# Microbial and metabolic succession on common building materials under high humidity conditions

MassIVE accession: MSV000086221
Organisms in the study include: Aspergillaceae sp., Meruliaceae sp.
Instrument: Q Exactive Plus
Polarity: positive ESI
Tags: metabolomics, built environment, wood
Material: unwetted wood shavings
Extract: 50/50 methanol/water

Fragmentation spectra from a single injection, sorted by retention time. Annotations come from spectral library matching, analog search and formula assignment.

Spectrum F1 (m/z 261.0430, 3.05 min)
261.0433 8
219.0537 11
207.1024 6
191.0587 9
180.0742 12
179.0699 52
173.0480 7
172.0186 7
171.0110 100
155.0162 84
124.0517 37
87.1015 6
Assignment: C10H13O6S+; most likely C10H12O6S as [M+H]+. No structure assigned. (p = 0.93).
Assigned peaks: 124.0517 C7H8O2+•; 155.0162 C7H7O2S+; 171.0110 C7H7O3S+ (C3H6O3 lost); 179.0699 C10H11O3+ (H2O3S lost); 261.0433 C10H13O6S+ precursor

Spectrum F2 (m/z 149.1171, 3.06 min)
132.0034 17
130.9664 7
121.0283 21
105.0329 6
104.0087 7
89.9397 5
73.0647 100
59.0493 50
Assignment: C7H17O3+; most likely C7H16O3 as [M+H]+. No structure assigned. Likely class: Organooxygen compounds. (p = 0.98).
Assigned peaks: 59.0493 C3H7O+ (C4H10O2 lost); 73.0647 C4H9O+ (C3H8O2 lost)

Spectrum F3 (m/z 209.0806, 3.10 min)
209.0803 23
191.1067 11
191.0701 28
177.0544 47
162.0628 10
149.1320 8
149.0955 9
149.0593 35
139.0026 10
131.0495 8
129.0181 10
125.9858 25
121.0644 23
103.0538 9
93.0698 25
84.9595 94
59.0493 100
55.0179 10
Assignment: Ion formula C11H13O4+; adduct and structure open. (p = 1.00).
Chance of each structure for C11H12O4 [M+H]+: Sinapaldehyde, COc1cc(C=CC=O)cc(OC)c1O (0.19); Methyl ferulate, COC(=O)C=Cc1ccc(O)c(OC)c1 (0.06); not listed (0.75)
Assigned peaks: 55.0179 C3H3O+; 59.0493 C3H7O+; 93.0698 C7H9+; 103.0538 C8H7+; 121.0644 C8H9O+ (C3H4O3 lost); 129.0181 C5H5O4+ (C6H8 lost); 131.0495 C9H7O+ (C2H6O3 lost); 149.0593 C9H9O2+ (C2H4O2 lost); 177.0544 C10H9O3+ (CH4O lost); 191.0701 C11H11O3+ (H2O lost); 209.0803 C11H13O4+ precursor

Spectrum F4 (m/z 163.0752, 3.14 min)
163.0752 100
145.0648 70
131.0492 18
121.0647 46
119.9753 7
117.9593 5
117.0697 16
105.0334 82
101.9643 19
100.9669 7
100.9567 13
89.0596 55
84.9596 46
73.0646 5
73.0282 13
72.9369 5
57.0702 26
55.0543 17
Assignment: Ion formula C10H11O2+; adduct and structure open. (p = 1.00).
Assigned peaks: 55.0543 C4H7+; 73.0282 C3H5O2+ (C7H6 lost); 105.0334 C7H5O+ (C3H6O lost); 117.0697 C9H9+ (CH2O2 lost); 121.0647 C8H9O+ (C2H2O lost); 131.0492 C9H7O+ (CH4O lost); 145.0648 C10H9O+ (H2O lost); 163.0752 C10H11O2+ precursor

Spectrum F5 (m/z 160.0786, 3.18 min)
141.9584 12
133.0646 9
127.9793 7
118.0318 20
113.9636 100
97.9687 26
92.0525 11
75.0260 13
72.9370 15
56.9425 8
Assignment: Unknown.

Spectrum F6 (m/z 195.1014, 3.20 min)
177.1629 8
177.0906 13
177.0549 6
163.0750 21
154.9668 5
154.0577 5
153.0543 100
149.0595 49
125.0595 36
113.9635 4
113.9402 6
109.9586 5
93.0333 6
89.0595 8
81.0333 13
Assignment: C11H15O3+; most likely C11H14O3 as [M+H]+. No structure assigned. (p = 0.92).
Assigned peaks: 81.0333 C5H5O+; 93.0333 C6H5O+; 125.0595 C7H9O2+ (C4H6O lost); 149.0595 C9H9O2+ (C2H6O lost); 153.0543 C8H9O3+ (C3H6 lost); 163.0750 C10H11O2+ (CH4O lost); 177.0906 C11H13O2+ (H2O lost)

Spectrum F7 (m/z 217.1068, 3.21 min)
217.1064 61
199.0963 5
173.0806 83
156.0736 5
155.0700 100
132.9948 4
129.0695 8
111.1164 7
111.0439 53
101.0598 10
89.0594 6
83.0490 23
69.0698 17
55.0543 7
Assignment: Ion formula C10H17O5+; adduct and structure open. (p = 0.99).
Assigned peaks: 55.0543 C4H7+; 69.0698 C5H9+; 83.0490 C5H7O+; 89.0594 C4H9O2+; 101.0598 C5H9O2+; 111.0439 C6H7O2+; 111.1164 C8H15+; 155.0700 C8H11O3+ (C2H6O2 lost); 173.0806 C8H13O4+ (C2H4O lost); 199.0963 C10H15O4+ (H2O lost); 217.1064 C10H17O5+ precursor

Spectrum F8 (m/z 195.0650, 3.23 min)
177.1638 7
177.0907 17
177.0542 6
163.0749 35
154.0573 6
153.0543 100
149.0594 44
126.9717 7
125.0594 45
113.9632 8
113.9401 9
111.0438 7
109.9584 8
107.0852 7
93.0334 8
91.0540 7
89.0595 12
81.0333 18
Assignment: Ion formula C10H11O4+; adduct and structure open. (p = 1.00).
Assigned peaks: 81.0333 C5H5O+; 91.0540 C7H7+; 93.0334 C6H5O+; 107.0852 C8H11+ (C2O4 lost); 111.0438 C6H7O2+ (C4H4O2 lost); 125.0594 C7H9O2+ (C3H2O2 lost); 149.0594 C9H9O2+ (CH2O2 lost); 153.0543 C8H9O3+ (C2H2O lost); 177.0542 C10H9O3+ (H2O lost)

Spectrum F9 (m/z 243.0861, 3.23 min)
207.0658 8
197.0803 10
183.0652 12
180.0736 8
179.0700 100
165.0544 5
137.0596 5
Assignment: C11H15O6+; most likely C11H14O6 as [M+H]+. No structure assigned. (p = 0.99).
Assigned peaks: 137.0596 C8H9O2+; 165.0544 C9H9O3+ (C2H6O3 lost); 179.0700 C10H11O3+ (CH2O2 + H2O lost); 183.0652 C9H11O4+ (C2H4O2 lost); 197.0803 C10H13O4+ (CH2O2 lost); 207.0658 C11H11O4+ (2 H2O lost)

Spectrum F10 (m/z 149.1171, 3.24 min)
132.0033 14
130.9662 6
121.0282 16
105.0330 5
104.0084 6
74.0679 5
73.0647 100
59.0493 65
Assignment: C7H17O3+; most likely C7H16O3 as [M+H]+. No structure assigned. (p = 0.97).
Assigned peaks: 59.0493 C3H7O+ (C4H10O2 lost); 73.0647 C4H9O+ (C3H8O2 lost)

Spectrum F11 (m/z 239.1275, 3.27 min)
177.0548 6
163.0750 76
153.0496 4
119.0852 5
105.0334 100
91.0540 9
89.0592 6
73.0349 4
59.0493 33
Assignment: C13H19O4+; most likely C13H18O4 as [M+H]+. No structure assigned. (p = 0.98).
Chance of each structure for C13H18O4 [M+H]+: 2-[2-(2-methoxyethoxy)ethoxy]-1-phenylethanone, COCCOCCOCC(=O)c1ccccc1 (0.14); 1-(2-hydroxypropoxy)propan-2-yl benzoate, CC(O)COCC(C)OC(=O)c1ccccc1 (0.09); not listed (0.77)
Assigned peaks: 59.0493 C3H7O+; 89.0592 C4H9O2+; 91.0540 C7H7+; 105.0334 C7H5O+; 119.0852 C9H11+; 163.0750 C10H11O2+ (C3H8O2 lost); 177.0548 C10H9O3+ (C3H10O lost)

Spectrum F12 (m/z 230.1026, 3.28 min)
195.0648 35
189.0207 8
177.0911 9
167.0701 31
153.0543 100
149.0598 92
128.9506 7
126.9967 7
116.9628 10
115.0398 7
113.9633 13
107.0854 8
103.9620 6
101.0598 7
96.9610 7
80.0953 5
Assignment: C10H16NO5+; most likely C10H12O5 as [M+NH4]+. No structure assigned. (p = 0.96).
Assigned peaks: 101.0598 C5H9O2+; 107.0854 C8H11+; 149.0598 C9H9O2+ (CH7NO3 lost); 153.0543 C8H9O3+ (C2H7NO2 lost); 167.0701 C9H11O3+ (CH5NO2 lost); 195.0648 C10H11O4+ (H2O + NH3 lost)

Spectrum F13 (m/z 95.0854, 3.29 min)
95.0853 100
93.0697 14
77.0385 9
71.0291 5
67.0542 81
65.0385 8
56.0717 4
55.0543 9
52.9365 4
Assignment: Ion formula C7H11+; adduct and structure open. (p = 1.00).
Assigned peaks: 55.0543 C4H7+ (C3H4 lost); 65.0385 C5H5+ (C2H6 lost); 67.0542 C5H7+ (C2H4 lost); 95.0853 C7H11+ precursor

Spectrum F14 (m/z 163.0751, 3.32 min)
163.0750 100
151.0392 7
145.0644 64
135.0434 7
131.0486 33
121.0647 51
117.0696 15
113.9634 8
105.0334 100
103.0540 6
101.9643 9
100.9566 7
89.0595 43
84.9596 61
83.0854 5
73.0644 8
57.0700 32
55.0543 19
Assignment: Ion formula C10H11O2+; adduct and structure open. May be an in-source fragment. (p = 1.00).
Assigned peaks: 55.0543 C4H7+; 103.0540 C8H7+ (C2H4O2 lost); 105.0334 C7H5O+ (C3H6O lost); 117.0696 C9H9+ (CH2O2 lost); 121.0647 C8H9O+ (C2H2O lost); 131.0486 C9H7O+ (CH4O lost); 135.0434 C8H7O2+ (C2H4 lost); 145.0644 C10H9O+ (H2O lost); 163.0750 C10H11O2+ precursor

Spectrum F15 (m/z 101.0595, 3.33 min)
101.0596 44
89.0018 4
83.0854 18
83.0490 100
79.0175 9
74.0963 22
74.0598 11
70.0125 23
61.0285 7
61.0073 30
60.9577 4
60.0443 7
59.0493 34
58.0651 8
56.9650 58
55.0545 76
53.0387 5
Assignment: Ion formula C5H9O2+; adduct and structure open. May be an in-source fragment. (p = 1.00).
Assigned peaks: 53.0387 C4H5+ (CH4O2 lost); 55.0545 C4H7+ (CH2O2 lost); 59.0493 C3H7O+ (C2H2O lost); 61.0285 C2H5O2+ (C3H4 lost); 83.0490 C5H7O+ (H2O lost); 101.0596 C5H9O2+ precursor

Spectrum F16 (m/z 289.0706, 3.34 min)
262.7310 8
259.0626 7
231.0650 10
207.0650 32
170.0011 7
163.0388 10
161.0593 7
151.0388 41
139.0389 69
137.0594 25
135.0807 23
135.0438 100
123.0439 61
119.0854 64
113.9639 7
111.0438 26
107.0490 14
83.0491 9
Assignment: C15H13O6+; most likely C15H12O6 as [M+H]+. No structure assigned. (p = 0.92).
Chance of each structure for C15H12O6 [M+H]+: O=C1Oc2cc(O)cc(O)c2CC1c1ccc(O)c(O)c1 (0.06); 2-(3,4-dihydroxyphenyl)-2H-chromene-3,5,7-triol, OC1=Cc2c(O)cc(O)cc2OC1c1ccc(O)c(O)c1 (0.05); Oc1ccc2c(c1)OC1c3c(O)cc(O)cc3OC2C1O (0.04); O=C1c2cc(O)cc(O)c2OCC1c1ccc(O)c(O)c1 (0.03); not listed (0.82)
Assigned peaks: 83.0491 C5H7O+; 107.0490 C7H7O+; 111.0438 C6H7O2+; 123.0439 C7H7O2+; 135.0438 C8H7O2+; 137.0594 C8H9O2+; 139.0389 C7H7O3+; 151.0388 C8H7O3+; 161.0593 C10H9O2+; 163.0388 C9H7O3+; 207.0650 C11H11O4+ (C4H2O2 lost); 231.0650 C13H11O4+ (C2H2O2 lost)

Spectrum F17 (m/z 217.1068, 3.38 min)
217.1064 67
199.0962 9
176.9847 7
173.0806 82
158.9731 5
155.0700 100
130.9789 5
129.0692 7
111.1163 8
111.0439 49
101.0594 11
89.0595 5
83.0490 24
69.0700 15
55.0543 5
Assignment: Ion formula C10H17O5+; adduct and structure open. (p = 0.99).
Assigned peaks: 55.0543 C4H7+; 69.0700 C5H9+; 83.0490 C5H7O+; 89.0595 C4H9O2+; 101.0594 C5H9O2+; 111.0439 C6H7O2+; 111.1163 C8H15+; 155.0700 C8H11O3+ (C2H6O2 lost); 173.0806 C8H13O4+ (C2H4O lost); 199.0962 C10H15O4+ (H2O lost); 217.1064 C10H17O5+ precursor

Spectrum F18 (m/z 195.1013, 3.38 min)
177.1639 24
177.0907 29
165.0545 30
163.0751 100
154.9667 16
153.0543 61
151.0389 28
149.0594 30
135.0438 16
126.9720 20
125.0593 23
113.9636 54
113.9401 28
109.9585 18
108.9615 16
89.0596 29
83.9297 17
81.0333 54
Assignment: C11H15O3+; most likely C11H14O3 as [M+H]+. No structure assigned. (p = 0.91).
Assigned peaks: 81.0333 C5H5O+; 125.0593 C7H9O2+ (C4H6O lost); 135.0438 C8H7O2+ (C3H8O lost); 149.0594 C9H9O2+ (C2H6O lost); 151.0389 C8H7O3+ (C3H8 lost); 153.0543 C8H9O3+ (C3H6 lost); 163.0751 C10H11O2+ (CH4O lost); 165.0545 C9H9O3+ (C2H6 lost); 177.0907 C11H13O2+ (H2O lost)

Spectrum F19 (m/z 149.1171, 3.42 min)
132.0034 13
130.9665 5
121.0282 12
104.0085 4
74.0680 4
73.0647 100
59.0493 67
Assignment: C7H17O3+; most likely C7H16O3 as [M+H]+. No structure assigned. Likely class: Organooxygen compounds. (p = 0.97).
Assigned peaks: 59.0493 C3H7O+ (C4H10O2 lost); 73.0647 C4H9O+ (C3H8O2 lost)

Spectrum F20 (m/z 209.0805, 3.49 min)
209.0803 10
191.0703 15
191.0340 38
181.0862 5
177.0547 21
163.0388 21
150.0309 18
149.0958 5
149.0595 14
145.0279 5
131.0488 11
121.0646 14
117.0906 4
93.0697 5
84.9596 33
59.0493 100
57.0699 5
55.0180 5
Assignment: Ion formula C11H13O4+; adduct and structure open. (p = 1.00).
Chance of each structure for C11H12O4 [M+H]+: Sinapaldehyde, COc1cc(C=CC=O)cc(OC)c1O (0.19); Methyl ferulate, COC(=O)C=Cc1ccc(O)c(OC)c1 (0.06); not listed (0.75)
Assigned peaks: 55.0180 C3H3O+; 57.0699 C4H9+; 59.0493 C3H7O+; 93.0697 C7H9+; 121.0646 C8H9O+ (C3H4O3 lost); 131.0488 C9H7O+ (C2H6O3 lost); 145.0279 C9H5O2+ (C2H8O2 lost); 149.0595 C9H9O2+ (C2H4O2 lost); 150.0309 C8H6O3+•; 163.0388 C9H7O3+ (C2H6O lost); 177.0547 C10H9O3+ (CH4O lost); 181.0862 C10H13O3+ (CO lost); 191.0703 C11H11O3+ (H2O lost); 209.0803 C11H13O4+ precursor

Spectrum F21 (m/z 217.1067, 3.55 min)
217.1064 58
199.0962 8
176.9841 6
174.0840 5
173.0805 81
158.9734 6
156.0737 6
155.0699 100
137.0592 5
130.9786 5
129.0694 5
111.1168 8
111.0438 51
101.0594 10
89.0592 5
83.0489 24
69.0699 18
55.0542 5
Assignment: Ion formula C10H17O5+; adduct and structure open. (p = 0.99).
Assigned peaks: 55.0542 C4H7+; 69.0699 C5H9+; 83.0489 C5H7O+; 89.0592 C4H9O2+; 101.0594 C5H9O2+; 111.0438 C6H7O2+; 111.1168 C8H15+; 137.0592 C8H9O2+ (C2H8O3 lost); 155.0699 C8H11O3+ (C2H6O2 lost); 173.0805 C8H13O4+ (C2H4O lost); 199.0962 C10H15O4+ (H2O lost); 217.1064 C10H17O5+ precursor

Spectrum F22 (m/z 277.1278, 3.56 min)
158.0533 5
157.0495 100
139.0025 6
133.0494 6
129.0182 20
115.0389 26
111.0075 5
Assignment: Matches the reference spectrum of Triethyl citrate. Formula C12H20O7, ion [M+H]+, structure CCOC(=O)CC(O)(CC(=O)OCC)C(=O)OCC.
Assigned peaks: 111.0075 C5H3O3+; 115.0389 C5H7O3+; 129.0182 C5H5O4+; 133.0494 C5H9O4+; 157.0495 C7H9O4+

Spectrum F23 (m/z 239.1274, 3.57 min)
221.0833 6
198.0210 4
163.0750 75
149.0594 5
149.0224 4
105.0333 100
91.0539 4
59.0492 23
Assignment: C13H19O4+; most likely C13H18O4 as [M+H]+. No structure assigned. (p = 0.98).
Chance of each structure for C13H18O4 [M+H]+: 2-[2-(2-methoxyethoxy)ethoxy]-1-phenylethanone, COCCOCCOCC(=O)c1ccccc1 (0.14); 1-(2-hydroxypropoxy)propan-2-yl benzoate, CC(O)COCC(C)OC(=O)c1ccccc1 (0.09); not listed (0.77)
Assigned peaks: 59.0492 C3H7O+; 91.0539 C7H7+; 105.0333 C7H5O+; 149.0594 C9H9O2+ (C4H10O2 lost); 163.0750 C10H11O2+ (C3H8O2 lost)

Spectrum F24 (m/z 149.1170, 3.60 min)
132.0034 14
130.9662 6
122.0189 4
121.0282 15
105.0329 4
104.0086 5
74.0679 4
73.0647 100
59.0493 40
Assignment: C7H17O3+; most likely C7H16O3 as [M+H]+. No structure assigned. Likely class: Organooxygen compounds. (p = 0.97).
Assigned peaks: 59.0493 C3H7O+ (C4H10O2 lost); 73.0647 C4H9O+ (C3H8O2 lost)

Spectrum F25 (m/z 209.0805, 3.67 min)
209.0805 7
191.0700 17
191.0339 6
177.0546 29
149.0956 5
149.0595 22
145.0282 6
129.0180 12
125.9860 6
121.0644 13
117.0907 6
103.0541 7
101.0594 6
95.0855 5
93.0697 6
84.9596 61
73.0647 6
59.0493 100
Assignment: Ion formula C11H13O4+; adduct and structure open. (p = 1.00).
Chance of each structure for C11H12O4 [M+H]+: Sinapaldehyde, COc1cc(C=CC=O)cc(OC)c1O (0.19); Methyl ferulate, COC(=O)C=Cc1ccc(O)c(OC)c1 (0.06); not listed (0.75)
Assigned peaks: 59.0493 C3H7O+; 73.0647 C4H9O+; 93.0697 C7H9+; 95.0855 C7H11+; 101.0594 C5H9O2+; 103.0541 C8H7+; 121.0644 C8H9O+ (C3H4O3 lost); 129.0180 C5H5O4+ (C6H8 lost); 145.0282 C9H5O2+ (C2H8O2 lost); 149.0595 C9H9O2+ (C2H4O2 lost); 177.0546 C10H9O3+ (CH4O lost); 191.0700 C11H11O3+ (H2O lost); 209.0805 C11H13O4+ precursor

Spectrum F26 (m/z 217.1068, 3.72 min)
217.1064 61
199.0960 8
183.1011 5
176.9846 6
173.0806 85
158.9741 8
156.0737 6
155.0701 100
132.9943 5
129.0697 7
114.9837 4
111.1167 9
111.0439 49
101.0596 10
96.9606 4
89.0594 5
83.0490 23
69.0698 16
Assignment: Ion formula C10H17O5+; adduct and structure open. (p = 0.99).
Assigned peaks: 69.0698 C5H9+; 83.0490 C5H7O+; 89.0594 C4H9O2+; 101.0596 C5H9O2+; 111.0439 C6H7O2+; 111.1167 C8H15+; 155.0701 C8H11O3+ (C2H6O2 lost); 173.0806 C8H13O4+ (C2H4O lost); 199.0960 C10H15O4+ (H2O lost); 217.1064 C10H17O5+ precursor

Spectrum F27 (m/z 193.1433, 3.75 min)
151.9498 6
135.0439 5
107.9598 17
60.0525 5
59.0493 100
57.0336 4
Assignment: C9H21O4+; most likely C9H20O4 as [M+H]+. No structure assigned. (p = 0.96).
Chance of each structure for C9H20O4 [M+H]+: 2-[2-(2-hydroxypropoxy)propoxy]propan-1-ol, CC(O)COC(C)COC(C)CO (0.26); 3-[3-(3-hydroxypropoxy)propoxy]propan-1-ol, OCCCOCCCOCCCO (0.03); not listed (0.71)
Assigned peaks: 57.0336 C3H5O+; 59.0493 C3H7O+

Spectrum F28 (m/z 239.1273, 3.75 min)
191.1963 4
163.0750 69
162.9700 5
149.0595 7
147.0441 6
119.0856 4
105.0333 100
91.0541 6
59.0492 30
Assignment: C13H19O4+; most likely C13H18O4 as [M+H]+. No structure assigned. (p = 0.97).
Chance of each structure for C13H18O4 [M+H]+: 2-[2-(2-methoxyethoxy)ethoxy]-1-phenylethanone, COCCOCCOCC(=O)c1ccccc1 (0.14); 1-(2-hydroxypropoxy)propan-2-yl benzoate, CC(O)COCC(C)OC(=O)c1ccccc1 (0.09); not listed (0.77)
Assigned peaks: 59.0492 C3H7O+; 91.0541 C7H7+; 105.0333 C7H5O+; 119.0856 C9H11+; 149.0595 C9H9O2+ (C4H10O2 lost); 163.0750 C10H11O2+ (C3H8O2 lost)

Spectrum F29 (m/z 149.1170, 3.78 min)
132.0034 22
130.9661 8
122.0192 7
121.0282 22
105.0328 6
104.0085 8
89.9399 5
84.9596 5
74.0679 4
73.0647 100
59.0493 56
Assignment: C7H17O3+; most likely C7H16O3 as [M+H]+. No structure assigned. (p = 0.98).
Assigned peaks: 59.0493 C3H7O+ (C4H10O2 lost); 73.0647 C4H9O+ (C3H8O2 lost)
